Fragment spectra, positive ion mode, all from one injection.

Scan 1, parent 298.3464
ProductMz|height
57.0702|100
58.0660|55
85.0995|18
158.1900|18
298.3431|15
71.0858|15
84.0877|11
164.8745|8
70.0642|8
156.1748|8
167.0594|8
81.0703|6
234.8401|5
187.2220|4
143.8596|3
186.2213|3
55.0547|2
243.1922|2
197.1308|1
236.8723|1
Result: The ion is C20H44N+. Class: Organonitrogen compounds. (p = 0.99). RT 2.7 min.
Peaks:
- 57.0702: C4H9+
- 58.0660: C3H8N+
- 71.0858: C5H11+
- 156.1748: C10H22N+
- 158.1900: C10H24N+
- 298.3431: precursor

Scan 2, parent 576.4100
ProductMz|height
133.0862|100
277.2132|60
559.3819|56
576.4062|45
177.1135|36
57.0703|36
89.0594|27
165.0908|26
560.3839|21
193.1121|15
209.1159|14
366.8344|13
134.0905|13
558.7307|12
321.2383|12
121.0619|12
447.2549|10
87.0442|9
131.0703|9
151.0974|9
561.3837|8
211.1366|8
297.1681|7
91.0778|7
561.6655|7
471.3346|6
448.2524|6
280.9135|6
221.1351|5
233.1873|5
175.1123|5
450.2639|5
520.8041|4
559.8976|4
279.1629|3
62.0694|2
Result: Likely formula C30H54O9 ([M+NH4]+, ion C30H58NO9+). (p = 0.93). RT 3.2 min.
Ranked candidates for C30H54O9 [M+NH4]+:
- Anapoe-X-114, CC(C)(C)CC(C)(C)c1ccc(OCCOCCOCCOCCOCCOCCOCCOCCO)cc1, p=0.49
- not listed, p=0.51
Peaks:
- 57.0703: C4H9+
- 87.0442: C4H7O2+
- 89.0594: C4H9O2+
- 131.0703: C6H11O3+
- 133.0862: C6H13O3+
- 165.0908: C10H13O2+
- 175.1123: C12H15O+
- 209.1159: C12H17O3+
- 297.1681: C16H25O5+
- 448.2524: C21H38NO9+
- 559.3819: C30H55O9+
- 576.4062: precursor

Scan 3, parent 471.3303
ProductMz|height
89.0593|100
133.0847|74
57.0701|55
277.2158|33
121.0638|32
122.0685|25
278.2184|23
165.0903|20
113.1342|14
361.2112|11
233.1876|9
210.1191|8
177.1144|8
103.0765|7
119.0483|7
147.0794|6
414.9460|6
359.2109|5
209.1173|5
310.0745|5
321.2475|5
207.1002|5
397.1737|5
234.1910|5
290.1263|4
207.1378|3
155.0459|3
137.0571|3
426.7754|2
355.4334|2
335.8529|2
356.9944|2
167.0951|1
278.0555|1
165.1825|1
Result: The ion is C26H47O7+. This ion alone may not settle the call. (p = 0.93). RT 3.2 min.
Peaks:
- 57.0701: C4H9+
- 119.0483: C8H7O+
- 121.0638: C8H9O+
- 147.0794: C10H11O+
- 165.0903: C10H13O2+
- 209.1173: C12H17O3+
- 277.2158: C18H29O2+

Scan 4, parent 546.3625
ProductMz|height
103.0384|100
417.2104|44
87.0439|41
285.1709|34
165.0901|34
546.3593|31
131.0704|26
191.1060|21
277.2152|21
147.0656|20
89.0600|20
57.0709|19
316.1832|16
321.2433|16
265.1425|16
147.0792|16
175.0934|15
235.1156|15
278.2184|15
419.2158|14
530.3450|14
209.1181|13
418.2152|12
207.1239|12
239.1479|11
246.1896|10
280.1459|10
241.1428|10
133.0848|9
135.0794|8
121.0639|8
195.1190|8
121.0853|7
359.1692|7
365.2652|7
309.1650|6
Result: Likely formula C28H48O9 ([M+NH4]+, ion C28H52NO9+). (p = 0.93). RT 3.4 min.
Ranked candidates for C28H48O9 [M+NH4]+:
- CC(C)(C)CC(C)(C)c1ccc(OCCOCCOCCOCCOCCOCCOCC(=O)O)cc1 (in silico), p=0.22
- CCCCCCCCc1ccc(OCCOCCOCCOCCOCCOCCOCC(=O)O)cc1, p=0.06
- not listed, p=0.72
Peaks:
- 87.0439: C4H7O2+
- 89.0600: C4H9O2+
- 103.0384: C4H7O3+
- 121.0639: C8H9O+
- 121.0853: C5H13O3+
- 131.0704: C6H11O3+
- 135.0794: C9H11O+
- 147.0656: C6H11O4+
- 165.0901: C10H13O2+
- 191.1060: C12H15O2+
- 209.1181: C12H17O3+
- 239.1479: C10H23O6+
- 241.1428: C13H21O4+
- 265.1425: C15H21O4+
- 277.2152: C18H29O2+
- 285.1709: C15H25O5+
- 321.2433: C20H33O3+
- 359.1692: C17H27O8+
- 417.2104: C20H33O9+
- 530.3450: C28H50O9+•
- 546.3593: precursor

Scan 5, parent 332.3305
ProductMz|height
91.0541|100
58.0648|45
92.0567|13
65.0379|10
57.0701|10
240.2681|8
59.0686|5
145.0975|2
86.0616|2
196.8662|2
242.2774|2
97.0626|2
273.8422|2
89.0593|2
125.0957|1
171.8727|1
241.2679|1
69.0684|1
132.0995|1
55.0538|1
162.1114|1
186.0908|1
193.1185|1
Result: Benzyl-dimethyl-tetradecylammonium, CCCCCCCCCCCCCC[N+](C)(C)Cc1ccccc1 or a close isomer (C23H42N, [M]+). (p = 0.93). RT 3.5 min.
Ranked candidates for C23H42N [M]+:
- Benzyl-dimethyl-tetradecylammonium, CCCCCCCCCCCCCC[N+](C)(C)Cc1ccccc1, p=0.93
- not listed, p=0.07
Peaks:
- 57.0701: C4H9+
- 58.0648: C3H8N+
- 65.0379: C5H5+
- 91.0541: C7H7+
- 240.2681: C16H34N+

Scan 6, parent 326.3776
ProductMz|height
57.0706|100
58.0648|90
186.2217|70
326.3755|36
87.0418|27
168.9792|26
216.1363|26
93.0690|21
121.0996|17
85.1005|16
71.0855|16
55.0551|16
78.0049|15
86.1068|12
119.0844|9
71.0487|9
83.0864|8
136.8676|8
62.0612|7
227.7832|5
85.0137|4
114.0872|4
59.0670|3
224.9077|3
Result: The ion is C22H48N+. (p = 0.93). RT 4.4 min.
Peaks:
- 55.0551: C4H7+
- 57.0706: C4H9+
- 58.0648: C3H8N+
- 71.0855: C5H11+
- 83.0864: C6H11+
- 85.1005: C6H13+
- 186.2217: C12H28N+
- 326.3755: precursor

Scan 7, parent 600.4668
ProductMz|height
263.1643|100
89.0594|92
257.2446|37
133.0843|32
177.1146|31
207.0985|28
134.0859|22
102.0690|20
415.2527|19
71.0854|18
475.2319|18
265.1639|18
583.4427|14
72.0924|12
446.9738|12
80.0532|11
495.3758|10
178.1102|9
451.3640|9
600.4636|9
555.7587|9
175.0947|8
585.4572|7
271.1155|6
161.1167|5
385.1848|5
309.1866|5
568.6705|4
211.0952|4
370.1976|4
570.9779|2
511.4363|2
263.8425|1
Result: The ion is C30H66NO10+. (p = 1.00). RT 4.7 min.
Peaks:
- 71.0854: C5H11+
- 89.0594: C4H9O2+
- 161.1167: C8H17O3+
- 177.1146: C11H15NO+•
- 263.1643: C16H23O3+
- 265.1639: C12H25O6+
- 415.2527: C18H39O10+
- 451.3640: C24H51O7+
- 583.4427: C30H63O10+
- 600.4636: precursor

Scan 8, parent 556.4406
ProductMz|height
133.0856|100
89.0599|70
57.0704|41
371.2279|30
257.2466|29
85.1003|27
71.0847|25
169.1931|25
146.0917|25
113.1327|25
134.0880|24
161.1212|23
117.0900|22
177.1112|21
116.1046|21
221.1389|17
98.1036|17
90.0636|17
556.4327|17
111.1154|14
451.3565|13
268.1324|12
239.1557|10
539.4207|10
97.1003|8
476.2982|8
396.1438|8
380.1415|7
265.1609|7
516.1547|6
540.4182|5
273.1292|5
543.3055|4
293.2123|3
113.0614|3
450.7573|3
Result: The ion is C28H62NO9+. Class: Organooxygen compounds. (p = 0.97). RT 4.7 min.
Peaks:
- 57.0704: C4H9+
- 71.0847: C5H11+
- 85.1003: C6H13+
- 89.0599: C4H9O2+
- 97.1003: C7H13+
- 113.1327: C8H17+
- 117.0900: C6H13O2+
- 133.0856: C6H13O3+
- 177.1112: C8H17O4+
- 221.1389: C10H21O5+
- 257.2466: C16H33O2+
- 371.2279: C16H35O9+

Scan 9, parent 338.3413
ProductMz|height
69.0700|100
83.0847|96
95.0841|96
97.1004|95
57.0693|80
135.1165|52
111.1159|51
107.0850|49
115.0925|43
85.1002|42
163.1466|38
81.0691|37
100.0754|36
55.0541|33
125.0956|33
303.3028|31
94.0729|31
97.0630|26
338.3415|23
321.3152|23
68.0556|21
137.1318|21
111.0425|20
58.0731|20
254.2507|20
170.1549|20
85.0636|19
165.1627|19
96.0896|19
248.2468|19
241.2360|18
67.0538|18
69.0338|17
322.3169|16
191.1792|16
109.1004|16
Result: The ion is C22H44NO+. (p = 0.99). RT 8.9 min.
Peaks:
- 55.0541: C4H7+
- 57.0693: C4H9+
- 67.0538: C5H7+
- 69.0338: C4H5O+
- 69.0700: C5H9+
- 81.0691: C6H9+
- 83.0847: C6H11+
- 85.1002: C6H13+
- 97.1004: C7H13+
- 100.0754: C5H10NO+
- 107.0850: C8H11+
- 109.1004: C8H13+
- 111.1159: C8H15+
- 125.0956: C8H13O+
- 135.1165: C10H15+
- 137.1318: C10H17+
- 165.1627: C12H21+
- 303.3028: C22H39+
- 321.3152: C22H41O+
- 338.3415: precursor

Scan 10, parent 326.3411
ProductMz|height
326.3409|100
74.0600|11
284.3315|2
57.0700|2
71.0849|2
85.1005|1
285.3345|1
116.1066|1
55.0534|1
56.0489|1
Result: Likely formula C21H43NO ([M+H]+, ion C21H44NO+). (p = 0.92). RT 9.4 min.
Ranked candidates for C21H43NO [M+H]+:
- N-methyl-N-octadecylacetamide, CCCCCCCCCCCCCCCCCCN(C)C(C)=O, p=0.41
- not listed, p=0.59
Peaks:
- 55.0534: C4H7+
- 56.0489: C3H6N+
- 57.0700: C4H9+
- 71.0849: C5H11+
- 74.0600: C3H8NO+
- 85.1005: C6H13+
- 116.1066: C6H14NO+
- 284.3315: C19H42N+
- 326.3409: precursor

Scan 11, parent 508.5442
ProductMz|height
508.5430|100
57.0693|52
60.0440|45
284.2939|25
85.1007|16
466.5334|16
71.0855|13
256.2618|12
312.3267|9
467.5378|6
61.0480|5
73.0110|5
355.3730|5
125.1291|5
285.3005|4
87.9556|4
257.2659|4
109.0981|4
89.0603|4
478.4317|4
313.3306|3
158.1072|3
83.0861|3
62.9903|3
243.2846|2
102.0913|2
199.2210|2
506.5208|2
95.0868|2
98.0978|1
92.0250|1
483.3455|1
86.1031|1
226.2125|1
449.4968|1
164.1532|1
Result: Likely formula C34H69NO ([M+H]+, ion C34H70NO+). Class: Carboxylic acids and derivatives. (p = 0.97). RT 9.9 min.
Ranked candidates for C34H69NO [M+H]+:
- N,N-dihexadecylacetamide, CCCCCCCCCCCCCCCCN(CCCCCCCCCCCCCCCC)C(C)=O, p=0.12
- CCCCCCCCCCCCCCCCCCN(CCCCCCCCCCCCCC)C(C)=O (in silico), p=0.05
- CCCCCCCCCCCCCCCCCCCCCCCCCCCCCCCCNC(C)=O (in silico), p=0.03
- not listed, p=0.80
Peaks:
- 57.0693: C4H9+
- 60.0440: C2H6NO+
- 71.0855: C5H11+
- 83.0861: C6H11+
- 85.1007: C6H13+
- 102.0913: C5H12NO+
- 284.2939: C18H38NO+
- 312.3267: C20H42NO+
- 466.5334: C32H68N+
- 508.5430: precursor

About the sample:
Instrument: 6545 Q-TOF LC/MS
Sample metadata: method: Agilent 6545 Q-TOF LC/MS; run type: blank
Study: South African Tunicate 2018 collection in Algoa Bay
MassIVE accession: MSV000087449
